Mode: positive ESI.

{"id": "F1", "precursor": 317.1388, "charge": "1+", "mz_values": [125.0604, 137.0602, 163.0758, 175.0759, 266.0945, 267.1019, 281.1184, 282.1218, 299.1286, 300.1321], "intensity_values": [9, 43, 10, 7, 13, 25, 33, 8, 100, 31], "ann": ["C7H9O2+", "C8H9O2+", "C10H11O2+", "C11H11O2+", "C17H14O3+•", "", "C18H17O3+ loss of 2 H2O", "", "C18H19O4+ loss of H2O", ""]}
Result: Ion formula C18H21O5+; adduct and structure open. Confidence 1.00. It comes off at 9.7 min.

{"id": "F2", "precursor": 417.1377, "charge": "1+", "mz_values": [169.0843, 191.0711, 227.0537, 331.1372, 332.1415, 373.1479, 374.1516, 417.1378], "intensity_values": [1, 2, 1, 11, 2, 26, 5, 100], "ann": ["C7H14NaO3+", "C11H11O3+", "C8H12NaO6+", "C13H24NaO8+ loss of C3H2O3", "", "C15H26NaO9+ loss of CO2", "", "C16H26NaO11+ precursor"]}
Result: Likely formula C16H26O11 ([M+Na]+, ion C16H26NaO11+). Confidence 0.98. It comes off at 9.7 min.

{"id": "F3", "precursor": 556.2035, "charge": "1+", "mz_values": [85.0293, 137.0602, 163.0755, 258.0892, 317.0821, 334.0846, 349.1084, 367.1170, 377.1607, 395.1141], "intensity_values": [17, 100, 11, 30, 14, 9, 13, 18, 17, 74], "ann": ["C4H5O2+", "C8H9O2+", "C10H11O2+", "C15H14O4+•", "", "", "", "", "C20H25O7+", "C22H19O7+"]}
Result: Likely formula C25H30O13 ([M+NH4]+, ion C25H34NO13+). Confidence 0.94. It comes off at 9.7 min.

{"id": "F4", "precursor": 498.1741, "charge": "1+", "mz_values": [70.0660, 84.0816, 86.0970, 104.0713, 137.0602, 144.1020, 215.1396, 336.1219, 337.1253, 498.1742], "intensity_values": [13, 9, 3, 1, 3, 3, 2, 6, 1, 100], "ann": ["C4H8N+", "C5H10N+", "C5H12N+", "C4H10NO2+", "C8H9O2+", "C7H14NO2+", "", "C18H19NNaO4+", "", "C24H29NNaO9+ precursor"]}
Result: Likely formula C24H29NO9 ([M+Na]+, ion C24H29NNaO9+). Likely class: Organooxygen compounds. Another ion of the same compound would help confirm this. Confidence 0.92. It comes off at 9.7 min.

{"id": "F5", "precursor": 201.1641, "charge": "1+", "mz_values": [60.0817, 97.0291, 105.0707, 117.0705, 131.0860, 145.1018, 159.1175, 160.0758, 184.0760, 201.1644], "intensity_values": [27, 32, 27, 21, 28, 78, 55, 22, 20, 100], "ann": ["", "", "C8H9+ loss of C7H12", "C9H9+ loss of C6H12", "C10H11+ loss of C5H10", "C11H13+ loss of C4H8", "C12H15+ loss of C3H6", "", "", "C15H21+ precursor"]}
Result: Ion formula C15H21+; adduct and structure open. Confidence 0.99. It comes off at 9.8 min.

{"id": "F6", "precursor": 476.1923, "charge": "1+", "mz_values": [69.0341, 85.0293, 89.0605, 117.0339, 121.0654, 145.0289, 177.0551, 178.0585, 314.1397, 315.1427], "intensity_values": [5, 10, 5, 6, 32, 36, 100, 11, 93, 23], "ann": ["C4H5O+", "C4H5O2+", "C4H9O2+", "C8H5O+", "C8H9O+", "C9H5O2+", "C10H9O3+", "", "C18H20NO4+", ""]}
Result: Likely formula C24H29NO9 ([M+H]+, ion C24H30NO9+). Confidence 0.97. It comes off at 9.8 min.
Chance of each structure for C24H29NO9 [M+H]+: COc1cc(C=CC(=O)NCCc2ccc(O)cc2)ccc1OC1OC(CO)C(O)C(O)C1O, p=47%; N-feruloyl tyramine-4-O-glucoside, COc1cc(C=CC(=O)NCCc2ccc(OC3OC(CO)C(O)C(O)C3O)cc2)ccc1O, p=30%; other, p=23%

{"id": "F7", "precursor": 146.0603, "charge": "1+", "mz_values": [91.0550, 118.0658, 119.0692, 146.0605], "intensity_values": [11, 100, 16, 34], "ann": ["C7H7+ loss of C2HNO", "C8H8N+ loss of CO", "", "C9H8NO+ precursor"]}
Result: Ion formula C9H8NO+; adduct and structure open. Confidence 1.00. It comes off at 9.8 min.

{"id": "F8", "precursor": 246.1704, "charge": "1+", "mz_values": [62.0610, 138.1281, 154.1231, 200.1651, 210.1496, 211.1525, 228.1602, 229.1437, 229.1637, 246.1710], "intensity_values": [34, 9, 13, 12, 52, 9, 100, 10, 23, 15], "ann": ["C2H8NO+", "C9H16N+", "C9H16NO+ loss of C3H8O3", "C11H22NO2+ loss of CH2O2", "C12H20NO2+ loss of 2 H2O", "", "C12H22NO3+ loss of H2O", "C12H21O4+ loss of NH3", "", "C12H24NO4+ precursor"]}
Result: Ion formula C12H24NO4+; adduct and structure open. Confidence 1.00. It comes off at 9.8 min.

{"id": "F9", "precursor": 577.2993, "charge": "1+", "mz_values": [60.0453, 70.0660, 86.0971, 107.0498, 183.1497, 202.0828, 211.1448, 233.0813, 376.2244, 412.2205], "intensity_values": [11, 100, 18, 76, 56, 33, 12, 22, 37, 30], "ann": ["C2H6NO+", "C4H8N+", "C5H12N+", "C7H7O+", "C10H19N2O+", "C7H12N3O4+", "C11H19N2O2+", "C13H13O4+", "C20H30N3O4+", "C18H30N5O6+"]}
Result: Likely formula C27H40N6O8 ([M+H]+, ion C27H41N6O8+). Likely class: Polypeptides. Confidence 0.94. It comes off at 9.8 min.
Chance of each structure for C27H40N6O8 [M+H]+: CCC(C)C(NC(=O)C1CCCN1C(=O)C(CC(N)=O)NC(=O)C(N)CO)C(=O)NC(Cc1ccccc1)C(=O)O (in silico), p=10%; other, p=90%

{"id": "F10", "precursor": 518.2986, "charge": "1+", "mz_values": [86.0972, 130.0656, 132.0812, 137.0603, 159.0922, 199.1814, 275.1033, 292.1305, 293.1325, 518.2979], "intensity_values": [100, 21, 18, 17, 96, 19, 34, 71, 12, 23], "ann": ["C5H12N+", "C9H8N+", "C9H10N+", "C8H9O2+", "C10H11N2+", "C11H23N2O+", "C14H15N2O4+", "C14H18N3O4+", "", "C26H40N5O6+ precursor"]}
Result: Likely formula C26H39N5O6 ([M+H]+, ion C26H40N5O6+). Likely class: Polypeptides. Confidence 0.99. It comes off at 9.8 min.

{"id": "F11", "precursor": 287.1969, "charge": "1+", "mz_values": [71.0499, 81.0708, 84.0816, 126.0920, 136.0760, 137.0966, 143.1187, 164.0707, 189.1239, 287.1979], "intensity_values": [7, 16, 54, 100, 11, 7, 9, 14, 36, 11], "ann": ["C4H7O+", "C6H9+", "C5H10N+", "C7H12NO+", "C8H10NO+", "C9H13O+", "C7H15N2O+", "", "C8H17N2O3+ loss of C6H10O", "C14H27N2O4+ precursor"]}
Result: Ion formula C14H27N2O4+; adduct and structure open. Likely class: Carboxylic acids and derivatives. Confidence 1.00. It comes off at 9.8 min.

{"id": "F12", "precursor": 365.2539, "charge": "1+", "mz_values": [81.0707, 93.0707, 95.0499, 95.0863, 121.1016, 125.0967, 275.2015, 293.2119, 294.2158, 311.2220], "intensity_values": [30, 28, 22, 22, 22, 55, 63, 100, 30, 47], "ann": ["C6H9+", "C7H9+", "C6H7O+", "C7H11+", "C9H13+", "C8H13O+", "C18H27O2+ loss of H10O5", "C18H29O3+ loss of H8O4", "", ""]}
Result: Likely formula C18H36O7 ([M+H]+, ion C18H37O7+). Likely class: Fatty Acyls. Confidence 0.99. It comes off at 9.8 min.
Chance of each structure for C18H36O7 [M+H]+: 9,10,12,13,18-pentahydroxyoctadecanoic acid, O=C(O)CCCCCCCC(O)C(O)CC(O)C(O)CCCCCO, p=10%; other, p=90%

{"id": "F13", "precursor": 415.2921, "charge": "1+", "mz_values": [72.0816, 86.0972, 132.1024, 156.1390, 157.1341, 185.1654, 203.1396, 213.1604, 284.1978, 415.2907], "intensity_values": [53, 100, 13, 7, 6, 44, 30, 44, 16, 12], "ann": ["C4H10N+", "C5H12N+", "C6H14NO2+", "C9H18NO+", "C8H17N2O+", "C10H21N2O+", "C9H19N2O3+", "C11H21N2O2+", "C14H26N3O3+", "C20H39N4O5+ precursor"]}
Result: Likely formula C20H38N4O5 ([M+H]+, ion C20H39N4O5+). Confidence 0.97. It comes off at 9.8 min.

{"id": "F14", "precursor": 300.1233, "charge": "1+", "mz_values": [89.0605, 93.0707, 119.0500, 121.0654, 137.0604, 147.0445, 148.0479, 163.0395, 283.1745, 300.1236], "intensity_values": [24, 13, 17, 43, 11, 100, 14, 71, 16, 45], "ann": ["", "C7H9+", "C8H7O+", "C8H9O+", "C8H9O2+", "C9H7O2+", "", "C9H7O3+", "", "C17H18NO4+ precursor"]}
Result: Ion formula C17H18NO4+; adduct and structure open. Confidence 1.00. It comes off at 9.9 min.

{"id": "F15", "precursor": 201.1125, "charge": "1+", "mz_values": [91.0550, 93.0706, 95.0863, 101.0241, 109.1018, 119.0861, 120.0895, 137.0966, 138.1000, 201.1131], "intensity_values": [23, 23, 35, 14, 26, 100, 14, 95, 16, 48], "ann": ["C7H7+", "C7H9+", "C7H11+", "", "C8H13+ loss of C2H4O4", "C9H11+ loss of CH6O4", "", "C9H13O+ loss of CH2O2 + H2O", "", "C10H17O4+ precursor"]}
Result: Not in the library, but it fragments like Azelaic acid (O=C(O)CCCCCCCC(=O)O) offset by +12.0000 = +C. Formula C10H16O4, [M+H]+. Treat the relationship as a lead only. It comes off at 9.9 min.

{"id": "F16", "precursor": 436.2550, "charge": "1+", "mz_values": [93.0706, 95.0863, 107.0496, 107.0862, 135.1173, 153.1279, 239.1647, 257.1756, 324.1906, 331.1783], "intensity_values": [67, 88, 22, 56, 100, 32, 33, 47, 24, 41], "ann": ["C7H9+", "C7H11+", "C7H7O+", "C8H11+", "C10H15+", "C10H17O+", "C14H23O3+", "C14H25O4+", "", ""]}
Result: Likely formula C20H34O9 ([M+NH4]+, ion C20H38NO9+). Confidence 0.95. It comes off at 9.9 min.

{"id": "F17", "precursor": 197.1177, "charge": "1+", "mz_values": [91.0550, 93.0706, 107.0862, 133.1017, 135.1174, 137.0592, 161.0965, 179.1068, 180.1385, 197.1163], "intensity_values": [21, 23, 59, 56, 98, 17, 38, 95, 35, 100], "ann": ["C7H7+", "C7H9+", "C8H11+ loss of C3H6O3", "C10H13+ loss of CH2O2 + H2O", "C10H15+ loss of CH2O3", "", "C11H13O+ loss of 2 H2O", "C11H15O2+ loss of H2O", "", "C11H17O3+ precursor"]}
Result: Level 3: C11H16O3 | [M+H]+ | Loliolide or isomer | CC1(C)CC(O)CC2(C)OC(=O)C=C12. It comes off at 9.9 min.

{"id": "F18", "precursor": 324.1447, "charge": "1+", "mz_values": [85.0292, 96.0814, 103.0396, 107.0496, 124.0763, 127.0398, 145.0498, 163.0602, 175.0757, 324.1457], "intensity_values": [43, 16, 22, 17, 100, 26, 17, 24, 21, 56], "ann": ["C4H5O2+", "C6H10N+", "C4H7O3+", "C7H7O+", "C7H10NO+", "C6H7O3+", "C6H9O4+", "C6H11O5+", "C11H11O2+", "C16H22NO6+ precursor"]}
Result: Ion formula C16H22NO6+; adduct and structure open. Confidence 0.93. It comes off at 9.9 min.

{"id": "F19", "precursor": 406.2079, "charge": "1+", "mz_values": [168.0786, 178.0994, 181.0865, 194.0943, 209.1178, 210.1213, 389.1606], "intensity_values": [5, 7, 11, 10, 100, 14, 5], "ann": ["", "", "C10H13O3+", "C11H14O3+•", "C12H17O3+", "", ""]}
Result: Likely formula C18H28O9 ([M+NH4]+, ion C18H32NO9+). Confidence 0.98. It comes off at 9.9 min.

{"id": "F20", "precursor": 227.1183, "charge": "1+", "mz_values": [93.0707, 100.1128, 109.1019, 123.0810, 125.0965, 151.1119, 167.0706, 209.1080, 210.1113, 227.1193], "intensity_values": [6, 39, 8, 7, 11, 7, 8, 100, 23, 35], "ann": ["C7H9+", "", "", "C8H11O+", "", "", "", "C14H13N2+ loss of H2O", "", "C14H15N2O+ precursor"]}
Result: Ion formula C14H15N2O+; adduct and structure open. Confidence 0.95. It comes off at 9.9 min.

{"id": "F21", "precursor": 450.2704, "charge": "1+", "mz_values": [81.0707, 85.0292, 93.0707, 101.0239, 107.0863, 109.1019, 125.0966, 177.1276, 235.1702, 397.2253], "intensity_values": [67, 75, 72, 34, 48, 100, 49, 52, 51, 59], "ann": ["C6H9+", "C4H5O2+", "C7H9+", "C4H5O3+", "C8H11+", "C8H13+", "C8H13O+", "C12H17O+", "C15H23O2+", "C21H33O7+ loss of 2 H2O + NH3"]}
Result: Likely formula C21H36O9 ([M+NH4]+, ion C21H40NO9+). Confidence 0.91. It comes off at 9.9 min.

{"id": "F22", "precursor": 707.2172, "charge": "1+", "mz_values": [86.0970, 137.0601, 138.0637, 203.0526, 247.0576, 347.1107, 363.1059, 409.1111, 410.1154, 707.2154], "intensity_values": [7, 100, 11, 5, 8, 5, 21, 40, 11, 83], "ann": ["", "C8H9O2+", "", "", "", "", "C16H20NaO8+", "", "", "C31H40NaO17+ precursor"]}
Result: Likely formula C31H40O17 ([M+Na]+, ion C31H40NaO17+). Confidence 0.96. It comes off at 10.0 min.

{"id": "F23", "precursor": 388.1971, "charge": "1+", "mz_values": [85.0290, 89.0603, 105.0706, 107.0498, 131.0495, 156.1389, 167.0705, 181.0505, 209.1174, 371.2283], "intensity_values": [24, 45, 100, 46, 26, 78, 23, 39, 49, 37], "ann": ["C4H5O2+", "C4H9O2+", "C8H9+", "C7H7O+", "C9H7O+", "C9H18NO+", "C9H11O3+", "C9H9O4+", "C12H17O3+", ""]}
Result: Ion formula C18H30NO8+; adduct and structure open. Confidence 0.97. It comes off at 10.0 min.

{"id": "F24", "precursor": 206.1180, "charge": "1+", "mz_values": [85.0292, 105.0705, 106.0739, 122.0970, 123.1005, 188.1076, 189.1105, 206.1180], "intensity_values": [14, 100, 16, 23, 6, 39, 7, 19], "ann": ["C4H5O2+", "C8H9+", "", "C8H12N+ loss of C4H4O2", "", "C12H14NO+ loss of H2O", "", "C12H16NO2+ precursor"]}
Result: Likely formula C12H15NO2 ([M+H]+, ion C12H16NO2+). Confidence 0.83. It comes off at 10.0 min.
Chance of each structure for C12H15NO2 [M+H]+: 4-oxo-N-(2-phenylethyl)butanamide, O=CCCC(=O)NCCc1ccccc1, p=47%; other, p=53%

{"id": "F25", "precursor": 379.1006, "charge": "1+", "mz_values": [95.0499, 97.0655, 123.0447, 127.0759, 151.0395, 155.0706, 167.0709, 183.0657, 184.0694, 379.1003], "intensity_values": [14, 11, 11, 79, 35, 25, 10, 63, 7, 100], "ann": ["C6H7O+", "C6H9O+", "C7H7O2+", "C7H11O2+", "C8H7O3+", "C8H11O3+", "C9H11O3+", "C9H11O4+", "", "C16H20NaO9+ precursor"]}
Result: Likely formula C16H20O9 ([M+Na]+, ion C16H20NaO9+). Another ion of the same compound would help confirm this. Confidence 0.92. It comes off at 10.0 min.

{"id": "F26", "precursor": 184.1336, "charge": "1+", "mz_values": [69.0707, 81.0707, 93.0706, 97.1019, 121.1017, 138.1282, 139.1122, 149.0714, 167.0820, 184.1337], "intensity_values": [55, 37, 52, 48, 100, 54, 57, 33, 27, 85], "ann": ["C5H9+", "C6H9+", "C7H9+ loss of C3H9NO2", "C7H13+ loss of C3H5NO2", "C9H13+ loss of CH5NO2", "C9H16N+ loss of CH2O2", "C9H15O+ loss of CH3NO", "", "", "C10H18NO2+ precursor"]}
Result: Ion formula C10H18NO2+; adduct and structure open. Confidence 1.00. It comes off at 10.0 min.

{"id": "F27", "precursor": 401.1215, "charge": "1+", "mz_values": [191.0317, 206.0555, 207.0601, 401.1219], "intensity_values": [3, 65, 8, 100], "ann": ["C8H8NaO4+", "C9H11NaO4+•", "", "C19H22NaO8+ precursor"]}
Result: Likely formula C19H22O8 ([M+Na]+, ion C19H22NaO8+). Confidence 0.97. It comes off at 10.0 min.
Chance of each structure for C19H22O8 [M+Na]+: COc1cc(CO)cc(OC)c1OC(CO)C(O)c1ccc2c(c1)OCO2 (in silico), p=6%; COc1cc(C(=O)C(CO)Oc2c(OC)cc(CO)cc2OC)ccc1O (in silico), p=5%; other, p=89%

{"id": "F28", "precursor": 476.1773, "charge": "1+", "mz_values": [57.0344, 70.0660, 85.0292, 211.0970, 212.1004], "intensity_values": [30, 6, 5, 100, 14], "ann": ["C3H5O+", "", "C4H5O2+", "C11H15O4+", ""]}
Result: Likely formula C20H26O12 ([M+NH4]+, ion C20H30NO12+). Likely class: Organooxygen compounds. Confidence 1.00. It comes off at 10.0 min.
Chance of each structure for C20H26O12 [M+NH4]+: CCC(=O)c1cc(OC)c(OC2OC(COC(=O)CC(=O)O)C(O)C(O)C2O)c(OC)c1 (in silico), p=16%; other, p=84%

{"id": "F29", "precursor": 431.1321, "charge": "1+", "mz_values": [191.0320, 206.0555, 207.0599, 431.1326], "intensity_values": [3, 62, 8, 100], "ann": ["C8H8NaO4+", "C9H11NaO4+•", "", "C20H24NaO9+ precursor"]}
Result: Likely formula C20H24O9 ([M+Na]+, ion C20H24NaO9+). Confidence 0.99. It comes off at 10.1 min.
Chance of each structure for C20H24O9 [M+Na]+: COc1cc(C(=O)C(CO)Oc2c(OC)cc(CO)cc2OC)cc(OC)c1O (in silico), p=14%; other, p=86%

{"id": "F30", "precursor": 625.2268, "charge": "1+", "mz_values": [70.0658, 137.0601, 167.0711, 175.0759, 205.0478, 206.0506, 207.0663, 341.1388, 428.1392, 625.2274], "intensity_values": [3, 4, 5, 3, 59, 3, 3, 4, 4, 100], "ann": ["", "C8H9O2+", "C9H11O3+", "C11H11O2+", "C9H10NaO4+", "", "C11H11O4+", "C18H22NaO5+", "", "C31H38NaO12+ precursor"]}
Result: Likely formula C31H38O12 ([M+Na]+, ion C31H38NaO12+). Confidence 0.92. It comes off at 10.1 min.

{"id": "F31", "precursor": 438.1767, "charge": "1+", "mz_values": [70.0660, 86.0972, 107.0501, 137.0603, 167.0705, 201.0552, 202.0587, 224.0383, 385.1291, 395.1689], "intensity_values": [48, 11, 17, 35, 23, 100, 12, 25, 11, 10], "ann": ["", "", "C7H7O+", "C8H9O2+", "C9H11O3+", "C12H9O3+", "", "", "C21H21O7+ loss of 2 H2O + NH3", ""]}
Result: Ion formula C21H28NO9+; adduct and structure open. Confidence 0.94. It comes off at 10.1 min.

{"id": "F32", "precursor": 277.1287, "charge": "1+", "mz_values": [69.0344, 70.0377, 87.0448, 88.0481, 105.0553, 155.0708, 173.0815, 191.0921], "intensity_values": [97, 6, 100, 5, 30, 14, 9, 9], "ann": ["C4H5O+", "", "C4H7O2+", "", "C4H9O3+", "C8H11O3+", "C8H13O4+", "C8H15O5+ loss of C4H6O2"]}
Result: Ion formula C12H21O7+; adduct and structure open. Likely class: Carboxylic acids and derivatives. Confidence 1.00. It comes off at 10.1 min.

{"id": "F33", "precursor": 261.1124, "charge": "1+", "mz_values": [91.0548, 109.0649, 119.0491, 137.0602, 138.0637, 151.0760, 261.1102], "intensity_values": [5, 4, 4, 100, 10, 16, 33], "ann": ["C7H7+", "C7H9O+", "C8H7O+", "C8H9O2+", "", "C9H11O2+", ""]}
Result: Level 3: related to the [M+H]+ ion of Dihydroresveratrol, Oc1ccc(CCc2cc(O)cc(O)c2)cc1, with +CH2O (+30.0106 Da). Likely C15H16O4, observed as [M+H]+. The link is tentative. It comes off at 10.1 min.

{"id": "F34", "precursor": 439.1221, "charge": "1+", "mz_values": [137.0602, 190.0606, 191.0683, 227.0526, 261.1130, 353.1219, 354.1257, 395.1326, 396.1359, 439.1224], "intensity_values": [4, 14, 11, 2, 4, 5, 1, 15, 3, 100], "ann": ["C8H9O2+", "C9H11NaO3+•", "C9H12NaO3+", "", "C15H17O4+", "C15H22NaO8+ loss of C3H2O3", "", "C17H24NaO9+ loss of CO2", "", "C18H24NaO11+ precursor"]}
Result: Likely formula C18H24O11 ([M+Na]+, ion C18H24NaO11+). Confidence 0.96. It comes off at 10.1 min.
Chance of each structure for C18H24O11 [M+Na]+: COc1cc(C)cc(OC)c1OC1OC(COC(=O)CC(=O)O)C(O)C(O)C1O (in silico), p=15%; COc1cc(CCO)ccc1OC1OC(COC(=O)CC(=O)O)C(O)C(O)C1O (in silico), p=3%; other, p=82%

{"id": "F35", "precursor": 434.1668, "charge": "1+", "mz_values": [81.0343, 85.0292, 87.0085, 97.0292, 105.0189, 109.0291, 127.0396, 137.0602, 145.0500, 169.0865], "intensity_values": [14, 46, 15, 17, 22, 18, 36, 32, 15, 100], "ann": ["C5H5O+", "C4H5O2+", "C3H3O3+", "C5H5O2+", "C3H5O4+", "C6H5O2+", "C6H7O3+", "C8H9O2+", "C6H9O4+", "C9H13O3+"]}
Result: Likely formula C18H24O11 ([M+NH4]+, ion C18H28NO11+). Confidence 1.00. It comes off at 10.1 min.

{"id": "F36", "precursor": 258.0767, "charge": "1+", "mz_values": [69.0344, 144.0447, 198.0555, 214.0506, 215.0565, 229.0737, 230.0817, 243.0535, 244.0572, 258.0770], "intensity_values": [9, 2, 2, 9, 3, 2, 3, 11, 2, 100], "ann": ["C4H5O+", "C9H6NO+", "C12H8NO2+ loss of C2H4O2", "C12H8NO3+ loss of C2H4O", "", "C13H11NO3+•", "C13H12NO3+ loss of CO", "C13H9NO4+•", "", "C14H12NO4+ precursor"]}
Result: Likely formula C14H11NO4 ([M+H]+, ion C14H12NO4+). Confidence 0.90. It comes off at 10.1 min.
Chance of each structure for C14H11NO4 [M+H]+: 2,3-dimethoxy-9H-carbazole-1,4-dione, COC1=C(OC)C(=O)c2c([nH]c3ccccc23)C1=O, p=23%; 4-Demethoxymichigazone, COc1cc2nc3cc(CO)ccc3oc-2cc1=O, p=10%; 7-hydroxy-3-methoxy-6-methyl-9H-carbazole-1,4-dione, COC1=CC(=O)c2[nH]c3cc(O)c(C)cc3c2C1=O, p=3%; other, p=64%

{"id": "F37", "precursor": 307.1085, "charge": "1+", "mz_values": [142.0656, 146.0604, 261.1030, 262.1064, 307.1086], "intensity_values": [4, 5, 82, 22, 100], "ann": ["C10H8N+", "C9H8NO+", "C17H13N2O+ loss of CH2O2", "", "C18H15N2O3+ precursor"]}
Result: Likely formula C18H14N2O3 ([M+H]+, ion C18H15N2O3+). Confidence 0.93. It comes off at 10.2 min.

{"id": "F38", "precursor": 269.1291, "charge": "1+", "mz_values": [81.0707, 95.0862, 105.0704, 107.0499, 126.0554, 130.0658, 134.0607, 235.0982, 251.1187, 252.1220], "intensity_values": [9, 7, 7, 15, 8, 28, 10, 16, 100, 29], "ann": ["C6H9+", "C7H11+", "C8H9+", "C7H7O+", "C6H8NO2+", "C9H8N+", "C8H8NO+", "", "C16H15N2O+ loss of H2O", ""]}
Result: Best ion formula, uncertain: C16H17N2O2+. Confidence 0.86. It comes off at 10.2 min.

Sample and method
Source: Cyrtopodium glutiniferum
Mass spectrometer: Q Exactive Plus
Preparation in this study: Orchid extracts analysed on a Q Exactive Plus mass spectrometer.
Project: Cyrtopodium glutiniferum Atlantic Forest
